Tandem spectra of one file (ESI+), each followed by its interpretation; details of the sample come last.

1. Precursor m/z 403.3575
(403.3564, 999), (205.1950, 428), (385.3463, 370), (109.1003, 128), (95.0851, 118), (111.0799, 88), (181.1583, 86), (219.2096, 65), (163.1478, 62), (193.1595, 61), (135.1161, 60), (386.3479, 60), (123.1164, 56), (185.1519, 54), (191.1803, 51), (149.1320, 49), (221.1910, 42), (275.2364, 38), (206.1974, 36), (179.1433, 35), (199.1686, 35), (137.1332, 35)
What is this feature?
The ion is C27H47O2+. Observed at 12.8 min.
Fragment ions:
  m/z 95.0851 C7H11+
  m/z 109.1003 C8H13+
  m/z 111.0799 C7H11O+
  m/z 163.1478 C12H19+
  m/z 179.1433 C12H19O+
  m/z 181.1583 C12H21O+
  m/z 199.1686 C12H23O2+
  m/z 205.1950 C15H25+ (C12H22O2 lost)
  m/z 219.2096 C16H27+ (C11H20O2 lost)
  m/z 275.2364 C19H31O+ (C8H16O lost)
  m/z 385.3463 C27H45O+ (H2O lost)
  m/z 403.3564 C27H47O2+ precursor

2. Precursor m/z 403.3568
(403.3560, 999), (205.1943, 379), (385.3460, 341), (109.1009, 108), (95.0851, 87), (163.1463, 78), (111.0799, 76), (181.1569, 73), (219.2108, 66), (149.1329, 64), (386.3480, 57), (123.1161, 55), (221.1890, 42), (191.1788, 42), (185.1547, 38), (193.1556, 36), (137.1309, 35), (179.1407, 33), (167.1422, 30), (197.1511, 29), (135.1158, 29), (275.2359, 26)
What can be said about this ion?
The ion is C27H47O2+. Observed at 12.8 min.
Fragment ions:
  m/z 95.0851 C7H11+
  m/z 109.1009 C8H13+
  m/z 111.0799 C7H11O+
  m/z 167.1422 C11H19O+
  m/z 191.1788 C14H23+
  m/z 205.1943 C15H25+ (C12H22O2 lost)
  m/z 219.2108 C16H27+ (C11H20O2 lost)
  m/z 221.1890 C15H25O+ (C12H22O lost)
  m/z 275.2359 C19H31O+ (C8H16O lost)
  m/z 385.3460 C27H45O+ (H2O lost)
  m/z 403.3560 C27H47O2+ precursor

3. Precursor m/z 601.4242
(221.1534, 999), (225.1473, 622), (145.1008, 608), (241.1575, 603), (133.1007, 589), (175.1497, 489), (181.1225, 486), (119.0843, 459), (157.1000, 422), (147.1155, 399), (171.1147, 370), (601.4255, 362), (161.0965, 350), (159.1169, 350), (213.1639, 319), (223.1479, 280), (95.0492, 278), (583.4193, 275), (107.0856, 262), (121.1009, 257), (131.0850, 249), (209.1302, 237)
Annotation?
The ion is C40H57O4+. Observed at 12.8 min.
Fragment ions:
  m/z 95.0492 C6H7O+
  m/z 107.0856 C8H11+
  m/z 119.0843 C9H11+
  m/z 131.0850 C10H11+
  m/z 145.1008 C11H13+
  m/z 147.1155 C11H15+
  m/z 157.1000 C12H13+
  m/z 159.1169 C12H15+
  m/z 161.0965 C11H13O+
  m/z 181.1225 C11H17O2+
  m/z 213.1639 C16H21+
  m/z 221.1534 C14H21O2+
  m/z 223.1479 C17H19+
  m/z 225.1473 C13H21O3+
  m/z 241.1575 C17H21O+
  m/z 601.4255 C40H57O4+ precursor

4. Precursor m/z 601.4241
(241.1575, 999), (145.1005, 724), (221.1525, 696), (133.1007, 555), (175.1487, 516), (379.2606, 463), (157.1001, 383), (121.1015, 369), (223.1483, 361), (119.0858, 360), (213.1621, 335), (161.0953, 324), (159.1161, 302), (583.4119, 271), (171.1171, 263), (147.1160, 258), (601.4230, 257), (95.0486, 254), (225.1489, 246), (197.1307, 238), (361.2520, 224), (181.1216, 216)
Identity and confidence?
The ion is C40H57O4+. Observed at 12.8 min.
Fragment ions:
  m/z 95.0486 C6H7O+
  m/z 119.0858 C9H11+
  m/z 145.1005 C11H13+
  m/z 147.1160 C11H15+
  m/z 157.1001 C12H13+
  m/z 159.1161 C12H15+
  m/z 161.0953 C11H13O+
  m/z 171.1171 C13H15+
  m/z 175.1487 C13H19+
  m/z 181.1216 C11H17O2+
  m/z 221.1525 C14H21O2+
  m/z 223.1483 C17H19+
  m/z 225.1489 C13H21O3+
  m/z 241.1575 C17H21O+
  m/z 361.2520 C26H33O+
  m/z 583.4119 C40H55O3+ (H2O lost)
  m/z 601.4230 C40H57O4+ precursor

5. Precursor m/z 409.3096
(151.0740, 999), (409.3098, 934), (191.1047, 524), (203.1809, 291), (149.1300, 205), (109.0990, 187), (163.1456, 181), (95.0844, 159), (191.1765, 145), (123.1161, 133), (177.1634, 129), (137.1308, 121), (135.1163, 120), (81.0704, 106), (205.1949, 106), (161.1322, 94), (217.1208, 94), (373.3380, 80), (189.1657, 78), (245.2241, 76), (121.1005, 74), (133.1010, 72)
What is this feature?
The ion is C28H41O2+. Another ion of the same compound would help confirm this. Observed at 12.9 min.
Fragment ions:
  m/z 81.0704 C6H9+
  m/z 95.0844 C7H11+
  m/z 151.0740 C9H11O2+
  m/z 177.1634 C13H21+
  m/z 205.1949 C15H25+
  m/z 217.1208 C14H17O2+ (C14H24 lost)
  m/z 409.3098 C28H41O2+ precursor

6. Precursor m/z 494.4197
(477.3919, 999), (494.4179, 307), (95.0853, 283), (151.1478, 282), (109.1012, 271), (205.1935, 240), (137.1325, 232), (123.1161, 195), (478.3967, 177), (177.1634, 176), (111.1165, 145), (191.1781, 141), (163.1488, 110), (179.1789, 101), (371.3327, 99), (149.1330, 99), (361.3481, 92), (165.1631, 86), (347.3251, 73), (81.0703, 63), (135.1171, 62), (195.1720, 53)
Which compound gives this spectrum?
The ion is C30H56NO4+. Observed at 12.9 min.
Fragment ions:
  m/z 81.0703 C6H9+
  m/z 95.0853 C7H11+
  m/z 109.1012 C8H13+
  m/z 111.1165 C8H15+
  m/z 137.1325 C10H17+
  m/z 151.1478 C11H19+
  m/z 165.1631 C12H21+
  m/z 177.1634 C13H21+
  m/z 179.1789 C13H23+
  m/z 191.1781 C14H23+
  m/z 477.3919 C30H53O4+ (NH3 lost)
  m/z 494.4179 C30H56NO4+ precursor

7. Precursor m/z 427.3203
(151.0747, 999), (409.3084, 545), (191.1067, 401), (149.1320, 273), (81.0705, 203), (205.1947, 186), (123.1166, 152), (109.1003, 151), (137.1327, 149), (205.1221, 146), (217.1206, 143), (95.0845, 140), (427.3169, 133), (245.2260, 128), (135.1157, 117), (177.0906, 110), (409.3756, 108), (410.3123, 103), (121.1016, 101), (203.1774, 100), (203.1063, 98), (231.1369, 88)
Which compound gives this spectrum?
The ion is C28H43O3+. Observed at 12.9 min.
Fragment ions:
  m/z 81.0705 C6H9+
  m/z 95.0845 C7H11+
  m/z 109.1003 C8H13+
  m/z 137.1327 C10H17+
  m/z 151.0747 C9H11O2+
  m/z 177.0906 C11H13O2+
  m/z 191.1067 C12H15O2+
  m/z 203.1063 C13H15O2+
  m/z 205.1221 C13H17O2+
  m/z 205.1947 C15H25+
  m/z 231.1369 C15H19O2+ (C13H24O lost)
  m/z 245.2260 C18H29+ (C10H14O3 lost)
  m/z 409.3084 C28H41O2+ (H2O lost)
  m/z 427.3169 C28H43O3+ precursor

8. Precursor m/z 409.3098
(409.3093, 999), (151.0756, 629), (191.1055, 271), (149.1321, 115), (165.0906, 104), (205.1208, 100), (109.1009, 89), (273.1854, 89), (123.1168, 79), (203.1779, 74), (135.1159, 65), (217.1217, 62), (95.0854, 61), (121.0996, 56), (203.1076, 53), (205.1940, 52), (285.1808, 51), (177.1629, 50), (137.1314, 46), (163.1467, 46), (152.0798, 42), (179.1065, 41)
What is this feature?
The ion is C28H41O2+. Another ion of the same compound would help confirm this. Observed at 12.9 min.
Fragment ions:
  m/z 95.0854 C7H11+
  m/z 109.1009 C8H13+
  m/z 137.1314 C10H17+
  m/z 151.0756 C9H11O2+
  m/z 163.1467 C12H19+
  m/z 165.0906 C10H13O2+
  m/z 177.1629 C13H21+
  m/z 179.1065 C11H15O2+
  m/z 191.1055 C12H15O2+
  m/z 205.1208 C13H17O2+
  m/z 205.1940 C15H25+
  m/z 217.1217 C14H17O2+ (C14H24 lost)
  m/z 409.3093 C28H41O2+ precursor

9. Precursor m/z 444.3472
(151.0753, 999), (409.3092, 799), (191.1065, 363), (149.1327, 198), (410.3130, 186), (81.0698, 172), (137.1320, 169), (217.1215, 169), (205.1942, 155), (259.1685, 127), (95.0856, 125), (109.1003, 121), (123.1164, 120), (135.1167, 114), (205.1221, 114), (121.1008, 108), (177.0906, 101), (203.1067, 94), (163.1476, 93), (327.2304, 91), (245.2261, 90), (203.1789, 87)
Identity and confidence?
Ion C28H46NO3+, likely [M+NH4]+ of C28H42O3; structure open. Likely class: Prenol lipids. Observed at 12.9 min.
Fragment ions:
  m/z 81.0698 C6H9+
  m/z 95.0856 C7H11+
  m/z 109.1003 C8H13+
  m/z 137.1320 C10H17+
  m/z 151.0753 C9H11O2+
  m/z 163.1476 C12H19+
  m/z 177.0906 C11H13O2+
  m/z 191.1065 C12H15O2+
  m/z 203.1067 C13H15O2+
  m/z 203.1789 C15H23+
  m/z 205.1221 C13H17O2+
  m/z 205.1942 C15H25+
  m/z 217.1215 C14H17O2+
  m/z 245.2261 C18H29+ (C10H17NO3 lost)
  m/z 259.1685 C17H23O2+ (C11H23NO lost)
  m/z 327.2304 C22H31O2+ (C6H15NO lost)
  m/z 409.3092 C28H41O2+ (H2O + NH3 lost)

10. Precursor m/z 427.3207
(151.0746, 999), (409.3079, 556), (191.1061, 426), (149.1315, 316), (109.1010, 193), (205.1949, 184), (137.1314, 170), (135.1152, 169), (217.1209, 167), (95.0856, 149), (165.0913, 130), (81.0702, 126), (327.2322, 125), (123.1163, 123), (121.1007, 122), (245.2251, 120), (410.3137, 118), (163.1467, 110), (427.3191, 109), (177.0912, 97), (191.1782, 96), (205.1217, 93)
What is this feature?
The ion is C28H43O3+. Likely class: Prenol lipids. Observed at 13.0 min.
Fragment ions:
  m/z 81.0702 C6H9+
  m/z 95.0856 C7H11+
  m/z 109.1010 C8H13+
  m/z 137.1314 C10H17+
  m/z 151.0746 C9H11O2+
  m/z 165.0913 C10H13O2+
  m/z 177.0912 C11H13O2+
  m/z 191.1061 C12H15O2+
  m/z 191.1782 C14H23+
  m/z 205.1217 C13H17O2+
  m/z 205.1949 C15H25+
  m/z 217.1209 C14H17O2+
  m/z 245.2251 C18H29+ (C10H14O3 lost)
  m/z 327.2322 C22H31O2+ (C6H12O lost)
  m/z 409.3079 C28H41O2+ (H2O lost)
  m/z 427.3191 C28H43O3+ precursor

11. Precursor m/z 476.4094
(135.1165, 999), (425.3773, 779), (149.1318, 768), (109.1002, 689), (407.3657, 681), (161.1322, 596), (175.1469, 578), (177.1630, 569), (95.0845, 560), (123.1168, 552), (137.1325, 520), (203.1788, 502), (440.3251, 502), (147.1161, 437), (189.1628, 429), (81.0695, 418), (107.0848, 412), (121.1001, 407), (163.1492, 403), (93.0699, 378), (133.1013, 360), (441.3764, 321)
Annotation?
Ion C30H54NO3+, likely [M+NH4]+ of C30H50O3; structure open. Observed at 13.0 min.
Fragment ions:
  m/z 81.0695 C6H9+
  m/z 93.0699 C7H9+
  m/z 95.0845 C7H11+
  m/z 107.0848 C8H11+
  m/z 109.1002 C8H13+
  m/z 137.1325 C10H17+
  m/z 147.1161 C11H15+
  m/z 175.1469 C13H19+
  m/z 177.1630 C13H21+
  m/z 189.1628 C14H21+
  m/z 203.1788 C15H23+

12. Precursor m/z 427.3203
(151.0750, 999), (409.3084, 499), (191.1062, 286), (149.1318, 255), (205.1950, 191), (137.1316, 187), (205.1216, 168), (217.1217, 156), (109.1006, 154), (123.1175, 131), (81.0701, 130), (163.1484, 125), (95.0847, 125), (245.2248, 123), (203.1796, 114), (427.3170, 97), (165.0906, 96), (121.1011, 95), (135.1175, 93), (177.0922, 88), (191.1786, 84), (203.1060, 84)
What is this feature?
The ion is C28H43O3+. Likely class: Prenol lipids. Observed at 13.0 min.
Fragment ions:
  m/z 81.0701 C6H9+
  m/z 95.0847 C7H11+
  m/z 109.1006 C8H13+
  m/z 137.1316 C10H17+
  m/z 151.0750 C9H11O2+
  m/z 163.1484 C12H19+
  m/z 165.0906 C10H13O2+
  m/z 191.1062 C12H15O2+
  m/z 191.1786 C14H23+
  m/z 203.1060 C13H15O2+
  m/z 203.1796 C15H23+
  m/z 205.1216 C13H17O2+
  m/z 205.1950 C15H25+
  m/z 217.1217 C14H17O2+
  m/z 245.2248 C18H29+ (C10H14O3 lost)
  m/z 409.3084 C28H41O2+ (H2O lost)
  m/z 427.3170 C28H43O3+ precursor

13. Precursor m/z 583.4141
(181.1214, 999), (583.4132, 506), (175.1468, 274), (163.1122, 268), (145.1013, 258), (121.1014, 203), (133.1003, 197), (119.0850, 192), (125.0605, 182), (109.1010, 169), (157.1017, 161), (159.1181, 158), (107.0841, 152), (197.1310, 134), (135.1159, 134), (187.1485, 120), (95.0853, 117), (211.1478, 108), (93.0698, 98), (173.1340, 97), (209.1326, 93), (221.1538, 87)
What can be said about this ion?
The ion is C40H55O3+. Observed at 13.1 min.
Fragment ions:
  m/z 93.0698 C7H9+
  m/z 95.0853 C7H11+
  m/z 109.1010 C8H13+
  m/z 119.0850 C9H11+
  m/z 145.1013 C11H13+
  m/z 157.1017 C12H13+
  m/z 163.1122 C11H15O+
  m/z 175.1468 C13H19+
  m/z 181.1214 C11H17O2+
  m/z 187.1485 C14H19+
  m/z 209.1326 C16H17+
  m/z 211.1478 C16H19+
  m/z 221.1538 C14H21O2+
  m/z 583.4132 C40H55O3+ precursor

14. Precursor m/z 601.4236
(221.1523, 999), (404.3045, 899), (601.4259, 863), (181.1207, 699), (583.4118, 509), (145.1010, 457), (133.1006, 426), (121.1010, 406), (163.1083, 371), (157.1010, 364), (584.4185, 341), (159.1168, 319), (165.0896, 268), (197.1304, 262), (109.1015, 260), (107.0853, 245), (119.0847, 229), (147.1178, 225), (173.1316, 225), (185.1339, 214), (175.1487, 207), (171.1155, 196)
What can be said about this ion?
The ion is C40H57O4+. Likely class: Prenol lipids. Observed at 13.1 min.
Fragment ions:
  m/z 107.0853 C8H11+
  m/z 109.1015 C8H13+
  m/z 119.0847 C9H11+
  m/z 145.1010 C11H13+
  m/z 157.1010 C12H13+
  m/z 159.1168 C12H15+
  m/z 171.1155 C13H15+
  m/z 173.1316 C13H17+
  m/z 175.1487 C13H19+
  m/z 221.1523 C14H21O2+
  m/z 583.4118 C40H55O3+ (H2O lost)
  m/z 601.4259 C40H57O4+ precursor

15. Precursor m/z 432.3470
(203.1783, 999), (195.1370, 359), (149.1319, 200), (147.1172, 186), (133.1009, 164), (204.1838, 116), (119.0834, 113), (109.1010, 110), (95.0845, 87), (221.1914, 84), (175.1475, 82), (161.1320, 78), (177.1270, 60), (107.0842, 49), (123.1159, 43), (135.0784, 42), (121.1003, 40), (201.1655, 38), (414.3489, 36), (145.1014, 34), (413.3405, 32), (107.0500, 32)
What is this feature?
Ion C27H46NO3+, likely [M+NH4]+ of C27H42O3; structure open. Observed at 13.2 min.
Fragment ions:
  m/z 95.0845 C7H11+
  m/z 109.1010 C8H13+
  m/z 147.1172 C11H15+
  m/z 175.1475 C13H19+
  m/z 177.1270 C12H17O+
  m/z 195.1370 C12H19O2+
  m/z 203.1783 C15H23+

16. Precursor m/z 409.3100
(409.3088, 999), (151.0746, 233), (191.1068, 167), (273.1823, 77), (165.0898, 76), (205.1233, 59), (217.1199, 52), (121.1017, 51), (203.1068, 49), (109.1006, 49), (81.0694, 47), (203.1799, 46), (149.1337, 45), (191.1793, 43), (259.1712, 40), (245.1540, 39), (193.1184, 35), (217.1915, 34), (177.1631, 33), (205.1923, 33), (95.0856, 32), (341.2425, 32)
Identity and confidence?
The ion is C28H41O2+. Observed at 13.2 min.
Fragment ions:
  m/z 81.0694 C6H9+
  m/z 95.0856 C7H11+
  m/z 109.1006 C8H13+
  m/z 151.0746 C9H11O2+
  m/z 165.0898 C10H13O2+
  m/z 177.1631 C13H21+
  m/z 191.1068 C12H15O2+
  m/z 191.1793 C14H23+
  m/z 203.1068 C13H15O2+
  m/z 203.1799 C15H23+
  m/z 245.1540 C16H21O2+ (C12H20 lost)
  m/z 409.3088 C28H41O2+ precursor

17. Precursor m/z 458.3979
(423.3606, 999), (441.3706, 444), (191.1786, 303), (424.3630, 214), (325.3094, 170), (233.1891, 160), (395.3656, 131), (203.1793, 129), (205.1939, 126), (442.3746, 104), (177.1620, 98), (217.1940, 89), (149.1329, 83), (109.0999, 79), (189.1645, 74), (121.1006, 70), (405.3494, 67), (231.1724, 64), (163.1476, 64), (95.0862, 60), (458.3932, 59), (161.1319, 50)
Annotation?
Ion C30H52NO2+, likely [M+NH4]+ of C30H48O2; structure open. Observed at 13.2 min.
Fragment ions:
  m/z 95.0862 C7H11+
  m/z 163.1476 C12H19+
  m/z 191.1786 C14H23+
  m/z 203.1793 C15H23+
  m/z 205.1939 C15H25+
  m/z 217.1940 C16H25+
  m/z 233.1891 C16H25O+
  m/z 325.3094 C21H41O2+ (C9H11N lost)
  m/z 395.3656 C29H47+ (CH5NO2 lost)
  m/z 405.3494 C30H45+ (2 H2O + NH3 lost)
  m/z 423.3606 C30H47O+ (H2O + NH3 lost)
  m/z 441.3706 C30H49O2+ (NH3 lost)
  m/z 458.3932 C30H52NO2+ precursor

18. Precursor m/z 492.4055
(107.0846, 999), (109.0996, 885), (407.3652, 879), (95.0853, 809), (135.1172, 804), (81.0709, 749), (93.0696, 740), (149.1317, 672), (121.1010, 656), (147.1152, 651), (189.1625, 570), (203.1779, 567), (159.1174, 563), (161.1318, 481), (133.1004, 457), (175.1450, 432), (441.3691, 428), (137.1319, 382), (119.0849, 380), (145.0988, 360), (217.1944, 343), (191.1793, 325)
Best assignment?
Ion C30H54NO4+, likely [M+NH4]+ of C30H50O4; structure open. Observed at 13.3 min.
Fragment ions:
  m/z 93.0696 C7H9+
  m/z 95.0853 C7H11+
  m/z 107.0846 C8H11+
  m/z 119.0849 C9H11+
  m/z 137.1319 C10H17+
  m/z 159.1174 C12H15+
  m/z 189.1625 C14H21+
  m/z 191.1793 C14H23+
  m/z 217.1944 C16H25+

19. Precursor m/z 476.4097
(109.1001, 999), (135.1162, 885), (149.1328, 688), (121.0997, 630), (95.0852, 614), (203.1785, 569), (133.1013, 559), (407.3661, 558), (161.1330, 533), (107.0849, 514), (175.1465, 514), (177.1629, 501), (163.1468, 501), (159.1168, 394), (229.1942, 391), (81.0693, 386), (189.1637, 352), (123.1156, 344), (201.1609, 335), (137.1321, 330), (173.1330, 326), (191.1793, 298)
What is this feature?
Ion C30H54NO3+, likely [M+NH4]+ of C30H50O3; structure open. Observed at 13.3 min.
Fragment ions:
  m/z 81.0693 C6H9+
  m/z 95.0852 C7H11+
  m/z 107.0849 C8H11+
  m/z 109.1001 C8H13+
  m/z 137.1321 C10H17+
  m/z 159.1168 C12H15+
  m/z 163.1468 C12H19+
  m/z 173.1330 C13H17+
  m/z 177.1629 C13H21+
  m/z 189.1637 C14H21+
  m/z 191.1793 C14H23+
  m/z 203.1785 C15H23+
  m/z 229.1942 C17H25+

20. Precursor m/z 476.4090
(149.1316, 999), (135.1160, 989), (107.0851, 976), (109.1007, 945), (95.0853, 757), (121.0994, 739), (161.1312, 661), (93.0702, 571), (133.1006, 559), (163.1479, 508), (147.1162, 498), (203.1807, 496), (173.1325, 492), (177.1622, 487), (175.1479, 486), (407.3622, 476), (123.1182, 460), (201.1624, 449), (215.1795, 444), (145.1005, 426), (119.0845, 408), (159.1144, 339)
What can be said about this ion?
Ion C30H54NO3+, likely [M+NH4]+ of C30H50O3; structure open. Observed at 13.4 min.
Fragment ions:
  m/z 93.0702 C7H9+
  m/z 95.0853 C7H11+
  m/z 107.0851 C8H11+
  m/z 109.1007 C8H13+
  m/z 119.0845 C9H11+
  m/z 145.1005 C11H13+
  m/z 147.1162 C11H15+
  m/z 163.1479 C12H19+
  m/z 173.1325 C13H17+
  m/z 175.1479 C13H19+
  m/z 201.1624 C15H21+
  m/z 215.1795 C16H23+

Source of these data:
Source: Euphorbia hirta
MS platform: Maxis II q-TOF
Preparation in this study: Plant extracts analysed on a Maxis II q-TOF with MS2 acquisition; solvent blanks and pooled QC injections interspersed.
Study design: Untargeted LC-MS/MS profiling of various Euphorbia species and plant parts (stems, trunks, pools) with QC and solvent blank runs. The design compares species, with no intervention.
Project: Various plant parts
